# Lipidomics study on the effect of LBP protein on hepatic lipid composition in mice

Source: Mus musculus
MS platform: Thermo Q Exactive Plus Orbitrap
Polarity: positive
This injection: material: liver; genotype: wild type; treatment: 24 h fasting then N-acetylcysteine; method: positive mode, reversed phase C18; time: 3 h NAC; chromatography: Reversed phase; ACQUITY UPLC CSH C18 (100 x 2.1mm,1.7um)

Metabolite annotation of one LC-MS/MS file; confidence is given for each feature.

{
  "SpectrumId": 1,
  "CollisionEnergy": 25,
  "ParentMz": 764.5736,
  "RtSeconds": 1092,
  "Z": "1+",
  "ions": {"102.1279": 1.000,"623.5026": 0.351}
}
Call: Not annotated.

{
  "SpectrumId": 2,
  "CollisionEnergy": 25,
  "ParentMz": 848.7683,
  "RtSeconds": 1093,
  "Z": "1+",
  "ions": {"81.0704": [0.090, "C6H9+"],"83.0859": [0.047, "C6H11+"],"85.1017": [0.040, "C6H13+"],"95.0858": [0.104, "C7H11+"],"109.1012": [0.066, "C8H13+"],"123.1168": [0.046, "C9H15+"],"239.2361": 0.071,"263.2361": 0.053,"549.4860": 0.074,"551.5022": [0.480, "C35H67O4+"],"575.5021": [1.000, "C37H67O4+"],"577.5164": 0.075,"603.5360": [0.044, "C39H71O4+"]}
}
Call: Level 3: TG 50:2 | C53H98O6 | [M+NH4]+.

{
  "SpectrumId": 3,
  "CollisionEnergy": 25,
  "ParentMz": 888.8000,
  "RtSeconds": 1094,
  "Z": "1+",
  "ions": {"81.0703": [0.264, "C6H9+"],"83.0859": [0.148, "C6H11+"],"95.0858": [0.338, "C7H11+"],"97.1013": [0.100, "C7H13+"],"107.0856": [0.083, "C8H11+"],"109.1014": [0.193, "C8H13+"],"121.1010": [0.105, "C9H13+"],"123.1167": [0.127, "C9H15+"],"135.1169": [0.119, "C10H15+"],"263.2351": 0.084,"265.2516": 0.104,"575.5012": 0.448,"577.5143": 0.087,"589.5181": [1.000, "C38H69O4+"],"591.5333": [0.958, "C38H71O4+"],"601.5182": [0.890, "C39H69O4+"],"603.5352": [0.166, "C39H71O4+"],"615.5328": 0.323}
}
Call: triacylglycerol; TG 53:3; C56H102O6; [M+NH4]+.

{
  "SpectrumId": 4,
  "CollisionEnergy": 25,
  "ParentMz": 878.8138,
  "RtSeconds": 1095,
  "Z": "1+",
  "ions": {"81.0702": [0.099, "C6H9+"],"83.0859": [0.077, "C6H11+"],"85.1015": [0.067, "C6H13+"],"95.0858": [0.126, "C7H11+"],"97.1014": [0.084, "C7H13+"],"109.1012": [0.096, "C8H13+"],"123.1167": [0.054, "C9H15+"],"239.2362": 0.078,"265.2520": [0.065, "C18H33O+"],"577.5170": 0.997,"579.5329": 1.000,"580.5354": 0.040,"581.5391": 0.046,"605.5486": 0.664}
}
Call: [M+NH4]+ of TG 52:1, C55H104O6 (rule-based lipid annotation).

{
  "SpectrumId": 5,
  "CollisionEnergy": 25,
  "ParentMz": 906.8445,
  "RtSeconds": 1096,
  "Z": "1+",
  "ions": {"81.0703": [0.091, "C6H9+"],"83.0859": [0.079, "C6H11+"],"85.1016": [0.060, "C6H13+"],"95.0858": [0.132, "C7H11+"],"97.1014": [0.081, "C7H13+"],"109.1012": [0.081, "C8H13+"],"111.1169": [0.048, "C8H15+"],"123.1168": [0.051, "C9H15+"],"265.2519": [0.046, "C18H33O+"],"267.2675": 0.049,"577.5169": 0.198,"579.5329": 0.163,"604.5371": 0.054,"605.5486": 1.000,"607.5647": [0.692, "C39H75O4+"],"633.5792": 0.249}
}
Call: [M+NH4]+ of TG 54:1, C57H108O6 (rule-based lipid annotation).

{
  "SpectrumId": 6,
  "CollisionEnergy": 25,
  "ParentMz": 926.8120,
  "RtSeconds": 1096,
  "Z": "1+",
  "ions": {"81.0703": [0.522, "C6H9+"],"83.0859": [0.263, "C6H11+"],"95.0858": [0.556, "C7H11+"],"109.1012": [0.365, "C8H13+"],"121.1012": [0.308, "C9H13+"],"123.1168": [0.244, "C9H15+"],"203.1791": [0.275, "C15H23+"],"339.2880": [0.228, "C19H40NaO3+"],"577.5170": [0.285, "C35H70NaO4+"],"579.5321": [0.436, "C35H72NaO4+"],"599.5038": [0.486, "C37H68NaO4+"],"601.5175": [0.385, "C37H70NaO4+"],"603.5328": [0.304, "C37H72NaO4+"],"605.5483": [0.623, "C37H74NaO4+"],"625.5164": [0.398, "C39H70NaO4+"],"627.5327": [0.858, "C39H72NaO4+"],"629.5509": 1.000,"653.5486": [0.432, "C41H74NaO4+"]}
}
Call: The ion is C57H109NNaO6+. Another ion of the same compound would help confirm this.

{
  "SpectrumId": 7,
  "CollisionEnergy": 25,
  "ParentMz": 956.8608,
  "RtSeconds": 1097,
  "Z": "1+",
  "ions": {"102.1279": [1.000, "C6H16N+"]}
}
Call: The ion is C59H115NNaO6+. Another ion of the same compound would help confirm this.

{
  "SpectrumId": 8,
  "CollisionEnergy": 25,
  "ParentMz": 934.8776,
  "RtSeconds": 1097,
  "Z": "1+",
  "ions": {"85.1016": [0.042, "C6H13+"],"88.1123": 0.055,"102.1279": 1.000,"605.5496": [0.067, "C39H73O4+"],"607.5632": 0.051,"633.5787": 0.120,"635.5968": [0.088, "C41H79O4+"]}
}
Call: The ion is C59H116NO6+.

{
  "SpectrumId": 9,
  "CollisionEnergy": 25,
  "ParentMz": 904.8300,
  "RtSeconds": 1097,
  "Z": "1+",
  "ions": {"81.0703": [0.131, "C6H9+"],"83.0859": [0.075, "C6H11+"],"85.1016": [0.061, "C6H13+"],"95.0858": [0.164, "C7H11+"],"97.1014": [0.084, "C7H13+"],"109.1013": [0.117, "C8H13+"],"111.1169": [0.046, "C8H15+"],"123.1167": [0.073, "C9H15+"],"267.2675": 0.043,"341.3047": [0.047, "C21H41O3+"],"575.5011": 0.127,"577.5174": 0.060,"579.5329": 0.197,"603.5333": [1.000, "C39H71O4+"],"604.5357": 0.107,"605.5468": 0.401,"607.5646": [0.562, "C39H75O4+"],"631.5654": [0.292, "C41H75O4+"]}
}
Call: Level 3: TG 54:2 | C57H106O6 | [M+NH4]+.

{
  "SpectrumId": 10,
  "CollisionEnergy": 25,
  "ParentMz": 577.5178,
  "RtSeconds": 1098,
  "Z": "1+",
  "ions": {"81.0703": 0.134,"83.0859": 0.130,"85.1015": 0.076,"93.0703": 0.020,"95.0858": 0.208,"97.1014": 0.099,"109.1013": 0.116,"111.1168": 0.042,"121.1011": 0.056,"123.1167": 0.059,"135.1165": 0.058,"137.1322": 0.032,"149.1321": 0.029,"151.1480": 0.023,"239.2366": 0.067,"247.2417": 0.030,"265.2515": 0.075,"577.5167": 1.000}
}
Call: Unknown.

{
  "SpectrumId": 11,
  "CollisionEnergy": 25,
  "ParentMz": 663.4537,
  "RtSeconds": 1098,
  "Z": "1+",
  "ions": {"439.2022": [0.219, "C26H32O4P+"],"495.2648": [1.000, "C30H40O4P+"],"551.3273": [0.699, "C34H48O4P+"],"607.3903": [0.369, "C38H56O4P+"],"663.4518": [0.090, "precursor"]}
}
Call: Tris(2,4-di-tert-butylphenyl)phosphate, C42H63O4P, [M+H]+, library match (level 2). SMILES CC(C)(C)c1ccc(OP(=O)(Oc2ccc(C(C)(C)C)cc2C(C)(C)C)Oc2ccc(C(C)(C)C)cc2C(C)(C)C)c(C(C)(C)C)c1

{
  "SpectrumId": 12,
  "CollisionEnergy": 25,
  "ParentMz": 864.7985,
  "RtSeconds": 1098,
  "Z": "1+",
  "ions": {"81.0703": [0.155, "C6H9+"],"83.0860": [0.121, "C6H11+"],"85.1016": [0.094, "C6H13+"],"95.0858": [0.223, "C7H11+"],"97.1014": [0.109, "C7H13+"],"109.1013": [0.155, "C8H13+"],"123.1166": [0.075, "C9H15+"],"239.2360": 0.071,"265.2523": [0.071, "C18H33O+"],"563.5031": [0.325, "C36H67O4+"],"565.5175": 1.000,"566.5188": 0.064,"567.5261": 0.069,"576.5062": 0.061,"577.5172": 0.926,"579.5339": [0.245, "C37H71O4+"],"591.5331": 0.879,"605.5479": 0.079}
}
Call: triacylglycerol; TG 51:1; C54H102O6; [M+NH4]+. Only the total of carbons and double bonds is known.

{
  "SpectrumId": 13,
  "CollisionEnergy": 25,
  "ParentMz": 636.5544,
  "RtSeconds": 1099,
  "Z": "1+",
  "ions": {"81.0703": [0.108, "C6H9+"],"83.0858": [0.086, "C6H11+"],"95.0860": [0.145, "C7H11+"],"97.1015": [0.064, "C7H13+"],"109.1013": [0.106, "C8H13+"],"121.1012": [0.073, "C9H13+"],"123.1171": [0.052, "C9H15+"],"135.1167": [0.064, "C10H15+"],"149.1325": [0.052, "C11H17+"],"245.2260": [0.055, "C18H29+"],"263.2371": [0.080, "C18H31O+"],"264.2677": 0.135,"265.2523": [0.054, "C18H33O+"],"301.2362": 0.062,"337.2727": 0.918,"338.2767": 0.064,"339.2884": 1.000,"601.5179": [0.750, "C39H69O4+"]}
}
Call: DG 18:1_18:2, C39H70O5, [M+NH4]+; diacylglycerol by its class-specific fragments.

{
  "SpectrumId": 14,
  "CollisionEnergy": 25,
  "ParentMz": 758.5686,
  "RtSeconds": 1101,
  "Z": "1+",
  "ions": {"184.0730": [1.000, "C5H15NO4P+"],"758.5712": [0.048, "precursor"]}
}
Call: phosphatidylcholine; PC 34:2; C42H80NO8P; [M+H]+.

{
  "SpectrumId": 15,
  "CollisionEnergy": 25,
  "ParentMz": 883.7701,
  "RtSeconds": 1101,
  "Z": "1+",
  "ions": {"81.0704": [0.011, "C6H9+"],"83.0860": [0.011, "C6H11+"],"85.1014": [0.008, "C6H13+"],"95.0859": [0.017, "C7H11+"],"97.1015": [0.009, "C7H13+"],"109.1012": [0.012, "C8H13+"],"220.9306": 0.011,"577.5175": [0.042, "C35H70NaO4+"],"579.5334": 0.041,"580.5347": 0.014,"581.5378": 0.019,"582.5411": 0.013,"599.5001": [0.065, "C37H68NaO4+"],"601.5160": [0.062, "C37H70NaO4+"],"605.5472": [0.025, "C37H74NaO4+"],"609.5726": 0.008,"627.5323": [0.031, "C39H72NaO4+"],"883.7693": [1.000, "precursor"]}
}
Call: Ion C55H104NaO6+, likely [M+Na]+ of C55H104O6; structure open.

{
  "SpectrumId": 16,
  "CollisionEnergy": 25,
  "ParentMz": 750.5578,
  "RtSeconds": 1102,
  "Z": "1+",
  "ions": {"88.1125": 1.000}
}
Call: Unassigned.

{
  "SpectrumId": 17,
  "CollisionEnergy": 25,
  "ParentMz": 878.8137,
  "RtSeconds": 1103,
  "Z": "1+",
  "ions": {"81.0703": [0.082, "C6H9+"],"83.0859": [0.077, "C6H11+"],"85.1016": [0.064, "C6H13+"],"95.0859": [0.134, "C7H11+"],"97.1015": [0.075, "C7H13+"],"109.1013": [0.086, "C8H13+"],"123.1167": [0.053, "C9H15+"],"239.2365": [0.061, "C16H31O+"],"265.2519": 0.061,"577.5175": 0.919,"579.5333": [1.000, "C37H71O4+"],"581.5413": 0.045,"605.5492": [0.636, "C39H73O4+"]}
}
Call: [M+NH4]+ of TG 52:1, C55H104O6 (rule-based lipid annotation).

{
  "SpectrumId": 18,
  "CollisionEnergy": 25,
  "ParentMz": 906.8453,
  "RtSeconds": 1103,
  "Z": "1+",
  "ions": {"81.0703": [0.090, "C6H9+"],"83.0859": [0.070, "C6H11+"],"85.1015": [0.061, "C6H13+"],"95.0859": [0.130, "C7H11+"],"97.1014": [0.079, "C7H13+"],"109.1013": [0.085, "C8H13+"],"123.1168": [0.057, "C9H15+"],"265.2521": [0.052, "C18H33O+"],"267.2675": 0.044,"577.5182": [0.185, "C37H69O4+"],"579.5334": [0.174, "C37H71O4+"],"604.5377": 0.064,"605.5490": [1.000, "C39H73O4+"],"607.5651": [0.727, "C39H75O4+"],"633.5802": [0.234, "C41H77O4+"]}
}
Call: [M+NH4]+ of TG 54:1, C57H108O6 (rule-based lipid annotation).

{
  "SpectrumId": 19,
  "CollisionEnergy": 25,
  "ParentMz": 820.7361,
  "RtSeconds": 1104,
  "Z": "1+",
  "ions": {"81.0704": [0.160, "C6H9+"],"83.0859": [0.068, "C6H11+"],"85.1012": [0.072, "C6H13+"],"95.0858": [0.214, "C7H11+"],"97.1015": [0.070, "C7H13+"],"109.1013": [0.116, "C8H13+"],"121.1011": [0.062, "C9H13+"],"123.1169": [0.105, "C9H15+"],"184.0728": 0.097,"211.2056": [0.069, "C14H27O+"],"239.2367": [0.059, "C16H31O+"],"263.2368": [0.090, "C18H31O+"],"521.4563": [0.189, "C33H61O4+"],"523.4711": [0.798, "C33H63O4+"],"547.4706": 1.000,"549.4857": 0.174,"575.5015": 0.897,"577.5182": [0.120, "C37H69O4+"]}
}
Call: Lipid: TG 48:2 (C51H94O6, [M+NH4]+).

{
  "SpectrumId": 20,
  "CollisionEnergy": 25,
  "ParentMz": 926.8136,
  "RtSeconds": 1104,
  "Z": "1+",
  "ions": {"81.0703": [0.455, "C6H9+"],"83.0859": [0.217, "C6H11+"],"95.0858": [0.498, "C7H11+"],"109.1012": [0.328, "C8H13+"],"121.1011": [0.237, "C9H13+"],"123.1169": [0.226, "C9H15+"],"133.1011": [0.210, "C10H13+"],"203.1791": [0.250, "C15H23+"],"577.5175": 0.308,"579.5316": 0.488,"599.5029": [0.422, "C39H67O4+"],"601.5173": 0.351,"603.5339": [0.270, "C39H71O4+"],"605.5483": 0.593,"625.5178": [0.465, "C41H69O4+"],"627.5334": [0.862, "C41H71O4+"],"629.5508": [1.000, "C41H73O4+"],"653.5496": [0.443, "C43H73O4+"]}
}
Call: triacylglycerol; TG 56:5; C59H104O6; [M+NH4]+.

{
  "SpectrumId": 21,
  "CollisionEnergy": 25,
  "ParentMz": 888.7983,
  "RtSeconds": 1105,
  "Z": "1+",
  "ions": {"81.0703": [0.327, "C6H9+"],"83.0859": [0.161, "C6H11+"],"95.0859": [0.395, "C7H11+"],"97.1017": [0.185, "C7H13+"],"109.1014": [0.254, "C8H13+"],"121.1012": [0.168, "C9H13+"],"123.1169": [0.154, "C9H15+"],"135.1166": [0.143, "C10H15+"],"149.1323": [0.106, "C11H17+"],"263.2357": 0.148,"265.2512": 0.099,"575.5022": [0.521, "C37H67O4+"],"577.5178": [0.100, "C37H69O4+"],"589.5183": [1.000, "C38H69O4+"],"591.5339": [0.997, "C38H71O4+"],"601.5181": [0.832, "C39H69O4+"],"603.5317": 0.205,"615.5278": 0.375}
}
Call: Level 3: TG 53:3 | C56H102O6 | [M+NH4]+.

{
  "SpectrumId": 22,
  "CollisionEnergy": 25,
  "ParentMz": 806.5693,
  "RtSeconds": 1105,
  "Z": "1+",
  "ions": {"86.0969": [0.041, "C5H12N+"],"184.0730": [1.000, "C5H15NO4P+"],"806.5656": [0.049, "precursor"]}
}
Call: Lipid PC 38:6 (C46H80NO8P, [M+H]+); chains and positions are not fixed.

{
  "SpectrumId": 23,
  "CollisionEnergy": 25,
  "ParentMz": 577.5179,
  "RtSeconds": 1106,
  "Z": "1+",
  "ions": {"81.0703": [0.133, "C6H9+"],"83.0859": [0.133, "C6H11+"],"85.1016": [0.076, "C6H13+"],"95.0858": [0.196, "C7H11+"],"97.1014": [0.102, "C7H13+"],"107.0857": [0.023, "C8H11+"],"109.1013": [0.129, "C8H13+"],"111.1170": [0.038, "C8H15+"],"121.1011": [0.064, "C9H13+"],"123.1169": [0.064, "C9H15+"],"135.1166": [0.068, "C10H15+"],"137.1321": [0.026, "C10H17+"],"149.1321": [0.032, "C11H17+"],"151.1477": [0.019, "C11H19+"],"239.2364": [0.066, "C16H31O+"],"247.2415": [0.031, "C18H31+"],"265.2517": 0.080,"577.5170": [1.000, "precursor"]}
}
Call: The ion is C37H69O4+.

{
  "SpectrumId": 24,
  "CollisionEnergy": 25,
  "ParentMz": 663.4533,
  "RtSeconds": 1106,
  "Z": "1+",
  "ions": {"439.2024": [0.231, "C26H32O4P+"],"495.2650": [1.000, "C30H40O4P+"],"551.3275": [0.693, "C34H48O4P+"],"607.3904": [0.375, "C38H56O4P+"],"663.4530": [0.094, "precursor"]}
}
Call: Tris(2,4-di-tert-butylphenyl)phosphate, C42H63O4P, [M+H]+, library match (level 2). SMILES CC(C)(C)c1ccc(OP(=O)(Oc2ccc(C(C)(C)C)cc2C(C)(C)C)Oc2ccc(C(C)(C)C)cc2C(C)(C)C)c(C(C)(C)C)c1

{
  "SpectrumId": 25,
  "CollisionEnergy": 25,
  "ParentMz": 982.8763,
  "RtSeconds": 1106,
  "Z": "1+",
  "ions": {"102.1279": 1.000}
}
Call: Unknown.

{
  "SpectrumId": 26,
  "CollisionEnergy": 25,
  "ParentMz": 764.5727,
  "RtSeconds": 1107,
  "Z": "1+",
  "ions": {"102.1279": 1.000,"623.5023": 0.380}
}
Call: Unknown.

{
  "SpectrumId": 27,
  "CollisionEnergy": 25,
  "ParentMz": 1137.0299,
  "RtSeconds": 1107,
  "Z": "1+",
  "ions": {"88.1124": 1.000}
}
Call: Unassigned.

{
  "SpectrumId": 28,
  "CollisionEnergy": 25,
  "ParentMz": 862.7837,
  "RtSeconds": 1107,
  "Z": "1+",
  "ions": {"81.0703": [0.183, "C6H9+"],"83.0860": [0.130, "C6H11+"],"85.1017": [0.098, "C6H13+"],"95.0858": [0.260, "C7H11+"],"97.1015": [0.117, "C7H13+"],"109.1012": [0.147, "C8H13+"],"123.1166": [0.099, "C9H15+"],"137.1323": [0.063, "C10H17+"],"239.2367": [0.074, "C16H31O+"],"263.2360": 0.094,"561.4858": 0.132,"563.5004": 0.291,"565.5172": 1.000,"575.5022": [0.855, "C37H67O4+"],"577.5154": 0.166,"580.5357": 0.073,"589.5178": [0.820, "C38H69O4+"],"603.5333": [0.170, "C39H71O4+"]}
}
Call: Level 3: TG 51:2 | C54H100O6 | [M+NH4]+. Only the total of carbons and double bonds is known.

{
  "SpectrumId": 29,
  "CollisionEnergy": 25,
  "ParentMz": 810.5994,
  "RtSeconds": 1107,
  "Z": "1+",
  "ions": {"86.0969": [0.044, "C5H12N+"],"184.0729": [1.000, "C5H15NO4P+"],"810.5992": [0.046, "precursor"]}
}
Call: Fragments are those of a phosphatidylcholine. Mass fits PC 38:4, C46H84NO8P, as [M+H]+.
